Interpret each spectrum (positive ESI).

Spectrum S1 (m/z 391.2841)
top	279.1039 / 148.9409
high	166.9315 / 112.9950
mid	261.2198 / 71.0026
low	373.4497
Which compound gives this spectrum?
No confident match or formula. tR 2733 s.

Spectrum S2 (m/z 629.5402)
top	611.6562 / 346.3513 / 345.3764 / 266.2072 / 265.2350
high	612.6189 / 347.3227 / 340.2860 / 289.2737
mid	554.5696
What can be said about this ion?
Unassigned. tR 2753 s.

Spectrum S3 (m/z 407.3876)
top	151.1479 [C11H19+] / 137.1323 [C10H17+] / 123.1167 [C9H15+] / 113.0594 [C6H9O2+] / 109.1009 [C8H13+]
high	155.1067 [C9H15O2+] / 137.0959 [C9H13O+] / 123.0804 [C8H11O+] / 97.1009 [C7H13+] / 95.0852 [C7H11+]
What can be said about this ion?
The ion is C27H51O2+. tR 2760 s.

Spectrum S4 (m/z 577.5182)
top	109.1010 [C8H13+] / 95.0852 [C7H11+]
high	577.5187 [C37H69O4+ (precursor)] / 123.1167 [C9H15+] / 121.1010 [C9H13+] / 97.1009 [C7H13+]
mid	149.1324 [C11H17+] / 135.1168 [C10H15+] / 111.1166 [C8H15+] / 107.0853 [C8H11+]
Identity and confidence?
The ion is C37H69O4+. tR 2793 s.

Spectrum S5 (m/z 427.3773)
top	185.1172 [C10H17O3+]
high	203.1278 [C10H19O4+] / 139.1117 [C9H15O+]
mid	409.4228 / 408.4194 / 121.1010 [C9H13+]
low	369.3917 / 368.3888 / 157.1223 / 149.0961
What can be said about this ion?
C26H51O4+; most likely C26H50O4 as [M+H]+. No structure assigned. Class: Fatty Acyls. tR 2806 s.
Candidates for C26H50O4 [M+H]+, with the chance of each: bis (2ethylhexyl) sebacate, CCCCC(CC)COC(=O)CCCCCCCCC(=O)OCC(CC)CCCC, p=0.22; Dioctyl sebacate, CCCCCCCCOC(=O)CCCCCCCCC(=O)OCCCCCCCC, p=0.09; not listed, p=0.69

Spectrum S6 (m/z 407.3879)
top	294.2476 / 151.1479 [C11H19+] / 137.1322 [C10H17+] / 123.1166 [C9H15+] / 113.0593 [C6H9O2+] / 109.1009 [C8H13+]
high	293.2443 / 137.0960 [C9H13O+] / 97.1008 [C7H13+] / 95.0851 [C7H11+]
Annotation?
C27H51O2+; most likely C27H50O2 as [M+H]+. No structure assigned. tR 2825 s.
Candidates for C27H50O2 [M+H]+, with the chance of each: CCCCCCCCCCCCCCCCCCCCCCC1=CC(C)OC1=O (in silico), p=0.07; not listed, p=0.93

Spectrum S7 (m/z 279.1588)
top	149.0234 [C8H5O3+]
mid	275.2724 / 247.0714 / 169.8879 / 141.1801 / 128.0488 / 103.8510 / 99.0232
What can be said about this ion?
C16H23O4+; most likely C16H22O4 as [M+H]+. No structure assigned. Class: Benzene and substituted derivatives. tR 2827 s.
Candidates for C16H22O4 [M+H]+, with the chance of each: Octyl hydrogen phthalate, CCCCCCCCOC(=O)c1ccccc1C(=O)O, p=0.28; Diisobutyl phthalate, CC(C)COC(=O)c1ccccc1C(=O)OCC(C)C, p=0.07; Dibutyl phthalate, CCCCOC(=O)c1ccccc1C(=O)OCCCC, p=0.05; 2-Methyl butyl propyl phthalate, CCCOC(=O)c1ccccc1C(=O)OCC(C)CC, p=0.03; not listed, p=0.57

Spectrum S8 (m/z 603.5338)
top	603.5338 [C39H71O4+ (precursor)]
high	265.2523 [C18H33O+] / 109.1010 [C8H13+] / 95.0852 [C7H11+]
mid	247.2421 [C18H31+] / 149.1324 [C11H17+] / 135.1168 [C10H15+] / 123.1168 [C9H15+] / 121.1010 [C9H13+] / 97.1009 [C7H13+]
What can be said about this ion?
C39H71O4+; most likely C39H72O5 as [M+H-H2O]+. No structure assigned. tR 2847 s.

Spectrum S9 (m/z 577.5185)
top	577.5182 [C37H69O4+ (precursor)]
high	95.0852 [C7H11+]
mid	237.2212 [C16H29O+] / 149.1324 [C11H17+] / 135.1168 [C10H15+] / 123.1167 [C9H15+] / 121.1010 [C9H13+] / 111.1166 [C8H15+] / 109.1010 [C8H13+] / 97.1008 [C7H13+]
What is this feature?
The ion is C37H69O4+. Class: Glycerolipids. tR 2856 s.

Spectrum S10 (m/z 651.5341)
top	131.0854 [C10H11+] / 117.0696 [C9H9+] / 95.0852 [C7H11+] / 91.0539 [C7H7+]
high	145.1010 [C11H13+] / 129.0697 [C10H9+] / 119.0853 [C9H11+] / 109.1010 [C8H13+] / 105.0696 [C8H9+] / 93.0695 [C7H9+]
Annotation?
C43H71O4+; most likely C43H72O5 as [M+H-H2O]+. No structure assigned. Class: Glycerolipids. tR 2857 s.

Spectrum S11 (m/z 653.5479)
top	653.5477 [C43H73O4+ (precursor)]
high	121.1009 [C9H13+] / 119.0853 [C9H11+] / 109.1008 [C8H13+] / 105.0696 [C8H9+] / 95.0851 [C7H11+] / 93.0694 [C7H9+] / 91.0538 [C7H7+]
mid	135.1166 [C10H15+] / 133.1010 [C10H13+]
Annotation?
The ion is C43H73O4+. Class: Glycerolipids. tR 2867 s.

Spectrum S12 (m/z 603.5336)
top	603.5336 [C39H71O4+ (precursor)]
high	109.1010 [C8H13+] / 95.0852 [C7H11+]
mid	265.2521 [C18H33O+] / 263.2370 [C18H31O+] / 135.1167 [C10H15+] / 123.1167 [C9H15+] / 121.1010 [C9H13+] / 111.1166 [C8H15+] / 97.1008 [C7H13+]
What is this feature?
C39H71O4+; most likely C39H72O5 as [M+H-H2O]+. No structure assigned. Class: Glycerolipids. tR 2916 s.

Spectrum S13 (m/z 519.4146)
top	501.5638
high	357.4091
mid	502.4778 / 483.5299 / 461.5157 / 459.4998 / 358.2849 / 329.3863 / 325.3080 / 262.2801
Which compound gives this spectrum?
Unknown. tR 2920 s.

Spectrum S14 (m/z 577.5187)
top	577.5180 [C37H69O4+ (precursor)]
high	95.0852 [C7H11+]
mid	265.2524 [C18H33O+] / 239.2368 [C16H31O+] / 149.1324 [C11H17+] / 135.1168 [C10H15+] / 123.1167 [C9H15+] / 121.1010 [C9H13+] / 109.1010 [C8H13+] / 97.1008 [C7H13+]
What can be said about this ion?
The ion is C37H69O4+. Class: Glycerolipids. tR 2920 s.

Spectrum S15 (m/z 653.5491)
top	653.5490 [C43H73O4+ (precursor)]
high	131.0854 [C10H11+] / 95.0852 [C7H11+]
mid	145.1011 [C11H13+] / 119.0854 [C9H11+] / 117.0696 [C9H9+] / 109.1010 [C8H13+] / 105.0696 [C8H9+] / 93.0696 [C7H9+] / 91.0539 [C7H7+]
Annotation?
The ion is C43H73O4+. Class: Glycerolipids. tR 2933 s.

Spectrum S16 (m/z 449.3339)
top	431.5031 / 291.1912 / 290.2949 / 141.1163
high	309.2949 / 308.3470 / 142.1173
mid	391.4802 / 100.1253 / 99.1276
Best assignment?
Unassigned. tR 2958 s.

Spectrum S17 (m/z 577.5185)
top	95.0852 [C7H11+]
high	577.5174 [C37H69O4+ (precursor)] / 135.1167 [C10H15+] / 123.1168 [C9H15+] / 121.1010 [C9H13+] / 109.1010 [C8H13+] / 97.1009 [C7H13+]
mid	149.1322 [C11H17+] / 111.1167 [C8H15+] / 93.0696 [C7H9+]
Annotation?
The ion is C37H69O4+. Class: Glycerolipids. tR 2991 s.

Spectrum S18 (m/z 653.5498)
top	119.0854 [C9H11+] / 105.0696 [C8H9+] / 95.0852 [C7H11+] / 93.0695 [C7H9+] / 91.0538 [C7H7+]
high	145.1012 [C11H13+] / 133.1011 [C10H13+] / 131.0854 [C10H11+] / 117.0695 [C9H9+] / 109.1010 [C8H13+]
Which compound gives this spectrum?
The ion is C43H73O4+. Class: Glycerolipids. tR 3031 s.

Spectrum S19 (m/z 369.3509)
top	369.3559
mid	259.2421 [C19H31+] / 161.1324 [C12H17+] / 147.1169 [C11H15+] / 135.1170 [C10H15+]
low	243.2106 [C18H27+] / 215.1795 [C16H23+] / 203.1797 [C15H23+] / 175.1482 [C13H19+] / 149.1325 [C11H17+]
What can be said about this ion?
The ion is C27H45+. tR 3053 s.

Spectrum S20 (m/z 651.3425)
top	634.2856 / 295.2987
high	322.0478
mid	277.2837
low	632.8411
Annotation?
Not annotated. tR 3057 s.

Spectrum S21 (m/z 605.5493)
top	605.5499 [C39H73O4+ (precursor)]
high	95.0852 [C7H11+]
mid	267.2679 [C18H35O+] / 265.2523 [C18H33O+] / 135.1168 [C10H15+] / 123.1167 [C9H15+] / 121.1010 [C9H13+] / 111.1166 [C8H15+] / 109.1010 [C8H13+] / 97.1009 [C7H13+]
Annotation?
The ion is C39H73O4+. Class: Glycerolipids. tR 3086 s.

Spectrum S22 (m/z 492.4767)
top	264.2686 [C18H34N+] / 236.2375 [C16H30N+]
mid	282.2794 [C18H36NO+] / 254.2481 [C16H32NO+] / 252.2689 [C17H34N+] / 224.2375 [C15H30N+]
What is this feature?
Fragments are those of a ceramide. Mass fits Cer 32:1;O2, C32H63NO3, as [M+H-H2O]+. tR 3103 s.

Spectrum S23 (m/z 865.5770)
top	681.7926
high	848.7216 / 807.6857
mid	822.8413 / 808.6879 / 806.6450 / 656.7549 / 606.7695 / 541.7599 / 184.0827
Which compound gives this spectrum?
No confident match or formula. tR 3106 s.

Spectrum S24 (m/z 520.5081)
top	264.2683 [C18H34N+]
mid	282.2789 [C18H36NO+] / 252.2685 [C17H34N+]
Which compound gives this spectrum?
Cer 18:1;O2/16:0, C34H67NO3, [M+H-H2O]+; ceramide by its class-specific fragments. tR 3112 s.

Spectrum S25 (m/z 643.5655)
top	643.5649 [C42H75O4+ (precursor)]
high	95.0852 [C7H11+]
mid	191.1794 [C14H23+] / 135.1169 [C10H15+] / 123.1168 [C9H15+] / 121.1010 [C9H13+] / 109.1010 [C8H13+] / 107.0854 [C8H11+] / 97.1009 [C7H13+] / 93.0695 [C7H9+]
Annotation?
Tentative composition C42H75O4+. tR 3131 s.

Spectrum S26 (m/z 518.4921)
top	262.2529 [C18H32N+]
mid	280.2635 [C18H34NO+] / 250.2533 [C17H32N+]
Annotation?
The ion is C34H64NO2+. Class: Sphingolipids. tR 3154 s.

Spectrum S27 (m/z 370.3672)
top	310.3467 [C21H44N+ (C2H4O2 lost)]
low	282.3155 [C19H40N+ (C4H8O2 lost)]
Which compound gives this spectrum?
The ion is C23H48NO2+. Class: Fatty Acyls. tR 3174 s.

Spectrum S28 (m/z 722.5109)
top	359.2580 [C23H35O3+]
high	364.2610 [C18H39NO4P+] / 266.2844 [C18H36N+]
mid	145.1012 [C11H13+] / 131.0856 [C10H11+] / 129.0547 [C6H9O3+] / 119.0855 [C9H11+] / 95.0853 [C7H11+] / 93.0696 [C7H9+] / 91.0540 [C7H7+]
What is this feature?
PE O-36:6, C41H72NO7P, [M+H]+ (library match). Compound class: ether phosphatidylethanolamine. tR 3179 s.

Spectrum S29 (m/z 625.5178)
top	339.2891 [C21H39O3+]
high	625.5184 [C41H69O4+ (precursor)] / 119.0855 [C9H11+] / 95.0852 [C7H11+]
mid	203.1795 [C15H23+] / 135.1168 [C10H15+] / 133.1012 [C10H13+] / 121.1010 [C9H13+] / 109.1010 [C8H13+] / 91.0539 [C7H7+]
Which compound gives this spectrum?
C41H69O4+; most likely C41H70O5 as [M+H-H2O]+. No structure assigned. Class: Glycerolipids. tR 3229 s.

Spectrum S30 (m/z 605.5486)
top	605.5501 [C39H73O4+ (precursor)]
high	95.0852 [C7H11+]
mid	265.2524 [C18H33O+] / 247.2420 [C18H31+] / 135.1169 [C10H15+] / 123.1168 [C9H15+] / 121.1011 [C9H13+] / 111.1167 [C8H15+] / 109.1010 [C8H13+] / 97.1009 [C7H13+]
What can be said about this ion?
C39H73O4+; most likely C39H74O5 as [M+H-H2O]+. No structure assigned. Class: Glycerolipids. tR 3284 s.

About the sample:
Source: Homo sapiens
Mass spectrometer: LTQ Orbitrap Velos
Preparation in this study: MPLEx chloroform/methanol extraction of cells; lipid (organic) phase dried and analysed by LC-MS/MS on an LTQ Orbitrap Velos, HSS T3 column, positive mode.
Treatment: icMERS-CoV infection
Material: primary lung fibroblasts
Method: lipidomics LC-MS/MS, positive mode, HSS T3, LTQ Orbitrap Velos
Time: 48 h
Project: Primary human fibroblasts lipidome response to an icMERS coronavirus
